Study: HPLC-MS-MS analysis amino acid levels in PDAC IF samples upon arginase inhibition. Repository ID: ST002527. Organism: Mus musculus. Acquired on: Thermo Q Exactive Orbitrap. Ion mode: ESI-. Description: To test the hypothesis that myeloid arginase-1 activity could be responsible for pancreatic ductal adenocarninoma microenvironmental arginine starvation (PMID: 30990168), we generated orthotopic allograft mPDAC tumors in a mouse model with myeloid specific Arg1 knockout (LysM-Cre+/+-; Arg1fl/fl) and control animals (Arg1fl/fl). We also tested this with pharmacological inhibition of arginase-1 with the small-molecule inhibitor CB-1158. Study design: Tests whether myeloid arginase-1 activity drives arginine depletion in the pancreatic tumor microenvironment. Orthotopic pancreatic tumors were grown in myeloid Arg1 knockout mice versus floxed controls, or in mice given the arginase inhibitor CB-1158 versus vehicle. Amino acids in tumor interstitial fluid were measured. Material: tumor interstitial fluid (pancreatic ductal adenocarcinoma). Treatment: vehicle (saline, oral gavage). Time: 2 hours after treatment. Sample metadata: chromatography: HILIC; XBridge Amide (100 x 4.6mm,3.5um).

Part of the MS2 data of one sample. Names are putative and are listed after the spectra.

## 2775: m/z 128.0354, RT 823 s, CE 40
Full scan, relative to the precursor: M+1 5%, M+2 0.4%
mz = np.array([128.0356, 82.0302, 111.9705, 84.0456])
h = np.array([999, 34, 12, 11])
ion = ["C5H6NO3- precursor", "C4H4NO-", "", "C4H6NO-"]
## 2791: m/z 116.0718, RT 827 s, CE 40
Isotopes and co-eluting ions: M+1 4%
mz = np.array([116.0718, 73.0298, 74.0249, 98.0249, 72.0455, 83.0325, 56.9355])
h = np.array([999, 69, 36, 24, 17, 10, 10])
ion = ["C5H10NO2- precursor", "C3H5O2-", "C2H4NO2-", "", "C3H6NO-", "", ""]
## 2801: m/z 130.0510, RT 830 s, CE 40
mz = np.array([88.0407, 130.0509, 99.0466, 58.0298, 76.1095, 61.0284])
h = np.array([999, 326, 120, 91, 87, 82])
ion = ["C3H6NO2-", "C5H8NO3- precursor", "", "C2H4NO-", "", ""]
## 2806: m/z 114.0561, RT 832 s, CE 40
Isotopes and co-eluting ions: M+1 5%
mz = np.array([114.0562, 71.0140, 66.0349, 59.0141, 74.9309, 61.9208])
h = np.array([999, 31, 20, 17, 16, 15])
ion = ["C5H8NO2- precursor", "C3H3O2-", "C4H4N-", "C2H3O2-", "", ""]
## 2811: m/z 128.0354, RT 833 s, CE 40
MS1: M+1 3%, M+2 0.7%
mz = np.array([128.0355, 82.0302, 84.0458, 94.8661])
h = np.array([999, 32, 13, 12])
ion = ["C5H6NO3- precursor", "C4H4NO-", "C4H6NO-", ""]
## 2826: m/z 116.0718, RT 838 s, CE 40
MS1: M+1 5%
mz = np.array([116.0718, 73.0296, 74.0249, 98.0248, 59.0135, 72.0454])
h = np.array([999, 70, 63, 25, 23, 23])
ion = ["C5H10NO2- precursor", "C3H5O2-", "C2H4NO2-", "", "C2H3O2-", "C3H6NO-"]
## 2837: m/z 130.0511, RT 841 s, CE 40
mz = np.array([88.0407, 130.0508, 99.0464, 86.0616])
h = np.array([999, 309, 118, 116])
ion = ["C3H6NO2-", "C5H8NO3- precursor", "", "C4H8NO-"]
## 2842: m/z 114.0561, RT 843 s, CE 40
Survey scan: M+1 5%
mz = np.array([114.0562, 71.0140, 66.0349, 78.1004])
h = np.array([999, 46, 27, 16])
ion = ["C5H8NO2- precursor", "C3H3O2-", "C4H4N-", ""]
## 2862: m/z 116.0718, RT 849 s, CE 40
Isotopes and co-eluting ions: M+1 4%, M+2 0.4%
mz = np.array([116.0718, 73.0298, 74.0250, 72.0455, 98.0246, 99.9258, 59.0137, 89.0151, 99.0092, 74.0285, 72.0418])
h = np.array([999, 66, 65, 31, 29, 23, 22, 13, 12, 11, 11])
ion = ["C5H10NO2- precursor", "C3H5O2-", "C2H4NO2-", "C3H6NO-", "", "", "C2H3O2-", "", "", "", ""]
## 2872: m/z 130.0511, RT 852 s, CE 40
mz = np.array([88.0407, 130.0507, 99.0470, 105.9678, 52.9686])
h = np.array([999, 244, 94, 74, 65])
ion = ["C3H6NO2-", "C5H8NO3- precursor", "", "", ""]
## 2897: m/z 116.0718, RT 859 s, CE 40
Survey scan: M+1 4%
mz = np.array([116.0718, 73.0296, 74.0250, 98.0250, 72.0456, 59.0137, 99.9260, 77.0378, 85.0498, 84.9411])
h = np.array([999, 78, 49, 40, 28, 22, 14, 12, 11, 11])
ion = ["C5H10NO2- precursor", "C3H5O2-", "C2H4NO2-", "", "C3H6NO-", "C2H3O2-", "", "", "", ""]
## 2933: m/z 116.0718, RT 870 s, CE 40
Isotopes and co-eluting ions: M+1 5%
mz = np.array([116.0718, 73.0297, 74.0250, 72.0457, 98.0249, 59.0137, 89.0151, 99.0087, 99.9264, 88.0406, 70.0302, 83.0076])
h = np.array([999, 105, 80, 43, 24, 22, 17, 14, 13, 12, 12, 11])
ion = ["C5H10NO2- precursor", "C3H5O2-", "C2H4NO2-", "C3H6NO-", "", "C2H3O2-", "", "", "", "C3H6NO2-", "C3H4NO-", ""]
## 2943: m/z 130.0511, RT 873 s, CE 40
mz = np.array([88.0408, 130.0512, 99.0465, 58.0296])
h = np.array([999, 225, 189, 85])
ion = ["C3H6NO2-", "C5H8NO3- precursor", "", "C2H4NO-"]
## 2953: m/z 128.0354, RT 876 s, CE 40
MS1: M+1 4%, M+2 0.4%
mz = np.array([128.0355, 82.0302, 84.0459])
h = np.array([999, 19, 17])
ion = ["C5H6NO3- precursor", "C4H4NO-", "C4H6NO-"]
## 2968: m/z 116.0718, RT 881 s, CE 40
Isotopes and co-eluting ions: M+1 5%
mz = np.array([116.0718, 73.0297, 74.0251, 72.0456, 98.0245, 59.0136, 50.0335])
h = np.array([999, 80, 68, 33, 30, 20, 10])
ion = ["C5H10NO2- precursor", "C3H5O2-", "C2H4NO2-", "C3H6NO-", "", "C2H3O2-", ""]
## 2979: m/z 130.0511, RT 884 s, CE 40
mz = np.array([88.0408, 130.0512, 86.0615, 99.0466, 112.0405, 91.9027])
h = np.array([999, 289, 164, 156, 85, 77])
ion = ["C3H6NO2-", "C5H8NO3- precursor", "C4H8NO-", "", "C5H6NO2-", ""]
## 3004: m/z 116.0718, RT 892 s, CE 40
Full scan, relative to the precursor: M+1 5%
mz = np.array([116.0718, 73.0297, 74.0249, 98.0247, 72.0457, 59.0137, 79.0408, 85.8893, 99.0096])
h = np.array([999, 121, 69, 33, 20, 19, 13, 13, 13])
ion = ["C5H10NO2- precursor", "C3H5O2-", "C2H4NO2-", "", "C3H6NO-", "C2H3O2-", "", "", ""]
## 3014: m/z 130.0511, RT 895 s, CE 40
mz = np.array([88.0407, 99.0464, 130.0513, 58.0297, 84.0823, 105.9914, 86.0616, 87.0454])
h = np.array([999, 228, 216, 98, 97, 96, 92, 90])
ion = ["C3H6NO2-", "", "C5H8NO3- precursor", "C2H4NO-", "", "", "C4H8NO-", "C4H7O2-"]
## 3019: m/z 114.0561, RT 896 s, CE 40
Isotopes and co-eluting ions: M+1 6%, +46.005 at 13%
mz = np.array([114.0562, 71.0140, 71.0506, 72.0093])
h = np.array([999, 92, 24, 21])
ion = ["C5H8NO2- precursor", "C3H3O2-", "C4H7O-", "C2H2NO2-"]

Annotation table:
2775 (128.0354): Ion formula C5H6NO3-; adduct and structure open. Class: Carboxylic acids and derivatives.
2791 (116.0718): Ion formula C5H10NO2-; adduct and structure open. Class: Carboxylic acids and derivatives.
2801 (130.0510): Ion formula C5H8NO3-; adduct and structure open. Class: Carboxylic acids and derivatives.
2806 (114.0561): Ion formula C5H8NO2-; adduct and structure open.
2811 (128.0354): Ion formula C5H6NO3-; adduct and structure open.
2826 (116.0718): Ion formula C5H10NO2-; adduct and structure open.
2837 (130.0511): Ion formula C5H8NO3-; adduct and structure open. Class: Carboxylic acids and derivatives.
2842 (114.0561): Ion formula C5H8NO2-; adduct and structure open.
2862 (116.0718): Ion formula C5H10NO2-; adduct and structure open. Class: Carboxylic acids and derivatives.
2872 (130.0511): Ion formula C5H8NO3-; adduct and structure open.
2897 (116.0718): Ion formula C5H10NO2-; adduct and structure open. Class: Carboxylic acids and derivatives.
2933 (116.0718): Ion formula C5H10NO2-; adduct and structure open. Class: Carboxylic acids and derivatives.
2943 (130.0511): Ion formula C5H8NO3-; adduct and structure open. Class: Carboxylic acids and derivatives.
2953 (128.0354): Ion formula C5H6NO3-; adduct and structure open. Class: Carboxylic acids and derivatives.
2968 (116.0718): Ion formula C5H10NO2-; adduct and structure open. Class: Carboxylic acids and derivatives.
2979 (130.0511): Ion formula C5H8NO3-; adduct and structure open. Class: Carboxylic acids and derivatives.
3004 (116.0718): Ion formula C5H10NO2-; adduct and structure open. Class: Carboxylic acids and derivatives.
3014 (130.0511): Ion formula C5H8NO3-; adduct and structure open. Class: Carboxylic acids and derivatives.
3019 (114.0561): C5H8NO2-; most likely C5H9NO2 as [M-H]-. No structure assigned.
Possible structures for C5H9NO2 [M-H]- (probability): 3-aminocyclobutane-1-carboxylic acid, NC1CC(C(=O)O)C1 0.07; 4-methylazetidine-2-carboxylic acid, CC1CC(C(=O)O)N1 0.05; 1-methylazetidine-2-carboxylic acid, CN1CCC1C(=O)O 0.04; 2-aminocyclobutane-1-carboxylic acid, NC1CCC1C(=O)O 0.04; not listed 0.80
